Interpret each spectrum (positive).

spec = Spectrum(spectrum=1, precursor=258.1490, charge="1+", mz_values=np.array([165.0699,170.0744,171.0773,177.0703,181.0676,183.0835,185.0965,186.0985,195.0783,196.0862,198.0680,211.0784,213.0914,214.0954,215.0944]), intensity_values=np.array([33,53,38,53,37,34,247,34,89,71,132,37,999,123,67]), annotation=["","","","C14H9+ (C2H11NO2 lost)","","","C13H13O+ (C3H7NO lost)","","","","C13H10O2+•","","C14H13O2+ (C2H7N lost)","",""])
Call: Ion formula C16H20NO2+; adduct and structure open. Confidence 1.00. Observed at 3.0 min.

spec = Spectrum(spectrum=2, precursor=191.1429, charge="1+", mz_values=np.array([148.9482,175.1109,176.1151,176.1571,177.1165,191.1436]), intensity_values=np.array([19,333,12,12,20,999]), annotation=["","C12H15O+ (CH4 lost)","","","","C13H19O+ precursor"])
Call: C13H19O+; most likely C13H18O as [M+H]+. No structure assigned. Confidence 0.91. Observed at 7.5 min.
Structure candidates for C13H18O [M+H]+, most likely first: 0.31 1-(4-pentylphenyl)ethanone, CCCCCc1ccc(C(C)=O)cc1 | 0.69 other

spec = Spectrum(spectrum=3, precursor=424.2631, charge="1+", mz_values=np.array([223.1109,224.1129,225.1284,234.1504,247.1492,248.1546,249.1639,251.1420,252.1462,253.1496,265.1604,266.1662,285.0630,301.1589,329.1887,422.3869]), intensity_values=np.array([222,37,123,31,60,67,44,999,165,30,46,48,35,171,190,86]), annotation=["C16H15O+","","","","","","C19H21+","C18H19O+","","","","","","C22H21O+","C24H25O+ (C6H9N lost)",""])
Call: C30H34NO+; most likely C30H30O as [M+NH4]+. No structure assigned. Confidence 0.91. Observed at 8.1 min.
Structure candidates for C30H30O [M+NH4]+, most likely first: 0.29 2,4,6-tris(1-phenylethyl)phenol, CC(c1ccccc1)c1cc(C(C)c2ccccc2)c(O)c(C(C)c2ccccc2)c1 | 0.08 2,3,6-tris(1-phenylethyl)phenol, CC(c1ccccc1)c1ccc(C(C)c2ccccc2)c(C(C)c2ccccc2)c1O | 0.07 2,4,5-tris(1-phenylethyl)phenol, CC(c1ccccc1)c1cc(C(C)c2ccccc2)c(C(C)c2ccccc2)cc1O | 0.56 other

spec = Spectrum(spectrum=4, precursor=336.3257, charge="1+", mz_values=np.array([196.1683,198.1864,212.1987,212.2361,219.2106,226.2172,227.2173,237.2214,238.2184,240.2318,247.2448,250.2162,252.2275,254.2471,255.2517,256.2637,257.2667,271.2407,272.2450,289.2586,334.3088,336.3249]), intensity_values=np.array([55,45,74,71,188,94,50,111,129,50,127,59,68,373,65,990,125,136,50,50,480,999]), annotation=["","","","C14H30N+","C16H27+","C14H28NO+","","C16H29O+ (C6H13N lost)","","C15H30NO+ (C7H12 lost)","","C16H28NO+ (C6H14 lost)","","C16H32NO+ (C6H10 lost)","","C16H34NO+ (C6H8 lost)","","","","","","C22H42NO+ precursor"])
Call: Ion formula C22H42NO+; adduct and structure open. Confidence 0.94. Observed at 8.8 min.

spec = Spectrum(spectrum=5, precursor=641.5954, charge="1+", mz_values=np.array([310.3096,332.2920,333.2947,334.3084,335.3117,336.3256]), intensity_values=np.array([260,999,233,283,36,168]), annotation=["C20H40NO+","C20H39NNaO+","","C20H41NNaO+","","C22H42NO+"])
Call: Ion formula C40H78N2NaO2+; adduct and structure open. Confidence 0.94. Observed at 8.9 min.

spec = Spectrum(spectrum=6, precursor=338.3410, charge="1+", mz_values=np.array([256.2632,257.2653,284.2952,338.3409]), intensity_values=np.array([975,157,33,999]), annotation=["C16H34NO+ (C6H10 lost)","","","C22H44NO+ precursor"])
Call: C22H44NO+; most likely C22H43NO as [M+H]+. No structure assigned. Confidence 0.93. Observed at 9.6 min.
Structure candidates for C22H43NO [M+H]+, most likely first: 0.34 N-cyclohexylhexadecanamide, CCCCCCCCCCCCCCCC(=O)NC1CCCCC1 | 0.66 other

spec = Spectrum(spectrum=7, precursor=714.5091, charge="1+", mz_values=np.array([237.2216,238.2242,257.2269,263.2393,267.0871,285.0929,337.2735,379.2130,432.1074,488.1671,489.1722,490.1710,544.2271,545.2361,571.4045,573.4855,574.4897,575.4976,576.5065,711.3818,712.3839,712.5406]), intensity_values=np.array([71,37,31,54,75,60,33,32,53,76,40,35,31,34,46,999,275,134,40,52,128,32]), annotation=["C16H29O+","","","","","","","","","","","","","","","C37H65O4+","","","","","",""])
Call: Lipid: PE 34:3 (C39H72NO8P, [M+H]+). Observed at 10.0 min.

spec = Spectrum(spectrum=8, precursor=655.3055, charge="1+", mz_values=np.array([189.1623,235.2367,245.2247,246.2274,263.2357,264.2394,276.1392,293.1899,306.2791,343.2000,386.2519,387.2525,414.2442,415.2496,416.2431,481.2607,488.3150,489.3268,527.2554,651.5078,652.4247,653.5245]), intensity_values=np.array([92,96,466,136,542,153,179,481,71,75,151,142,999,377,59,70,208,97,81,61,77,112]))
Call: Formula C35H40FN8O2P ([M+H]+), rings plus double bonds: 20. No structure assigned. Observed at 10.2 min.

spec = Spectrum(spectrum=9, precursor=682.6329, charge="1+", mz_values=np.array([182.1522,245.2264,262.2536,263.2407,280.2620,281.2670,298.2749,299.2788,308.3000,316.2881,362.3400,366.3748,384.3833,628.5961,629.5873,646.6115,647.6185,664.6224,665.6269,666.6360,680.5564,680.5995]), intensity_values=np.array([69,146,710,223,999,225,487,152,79,114,121,92,246,120,68,323,148,898,412,101,77,80]), annotation=["","C18H29+","C18H32N+","","C18H34NO+","","C18H36NO2+","","","","C24H44NO+","","C24H50NO2+","","C42H77O3+ (2 H2O + NH3 lost)","C42H80NO3+ (2 H2O lost)","","C42H82NO4+ (H2O lost)","","","",""])
Call: C42H84NO5+; most likely C42H83NO5 as [M+H]+. No structure assigned. Likely class: Sphingolipids. Confidence 0.97. Observed at 10.5 min.

spec = Spectrum(spectrum=10, precursor=408.4195, charge="1+", mz_values=np.array([206.0987,284.2944,285.2982,326.3414,327.3433,408.4186]), intensity_values=np.array([73,704,78,999,193,210]), annotation=["","C18H38NO+","","C21H44NO+ (C6H10 lost)","","C27H54NO+ precursor"])
Call: C27H54NO+; most likely C27H53NO as [M+H]+. No structure assigned. Likely class: Fatty Acyls. Confidence 0.96. Observed at 10.6 min.

spec = Spectrum(spectrum=11, precursor=410.4352, charge="1+", mz_values=np.array([206.0983,284.2944,285.2964,326.3414,327.3441,408.4187,410.4340]), intensity_values=np.array([63,999,136,423,109,67,37]), annotation=["","C18H38NO+","","C21H44NO+ (C6H12 lost)","","","C27H56NO+ precursor"])
Call: C27H56NO+; most likely C27H55NO as [M+H]+. No structure assigned. Likely class: Fatty Acyls. Confidence 0.97. Observed at 10.6 min.
Structure candidates for C27H55NO [M+H]+, most likely first: 0.14 N-nonyloctadecanamide, CCCCCCCCCCCCCCCCCC(=O)NCCCCCCCCC | 0.04 N-(7-methyloctyl)octadecanamide, CCCCCCCCCCCCCCCCCC(=O)NCCCCCCC(C)C | 0.82 other

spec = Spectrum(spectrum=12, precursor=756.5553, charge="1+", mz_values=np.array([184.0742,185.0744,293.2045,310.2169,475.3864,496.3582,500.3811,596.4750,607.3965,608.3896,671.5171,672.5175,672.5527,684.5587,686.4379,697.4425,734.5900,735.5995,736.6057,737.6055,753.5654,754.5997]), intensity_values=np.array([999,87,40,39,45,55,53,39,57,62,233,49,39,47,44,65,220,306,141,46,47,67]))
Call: Lipid: PC 34:3 (C42H78NO8P, [M+H]+). Sum composition; the individual chains are not resolved. Observed at 11.4 min.

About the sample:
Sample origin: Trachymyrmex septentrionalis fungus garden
Instrument: maXis
Extract: dichloromethane/methanol
Method: C18 reversed phase, ESI, maXis Q-TOF
Material: fungus garden
Data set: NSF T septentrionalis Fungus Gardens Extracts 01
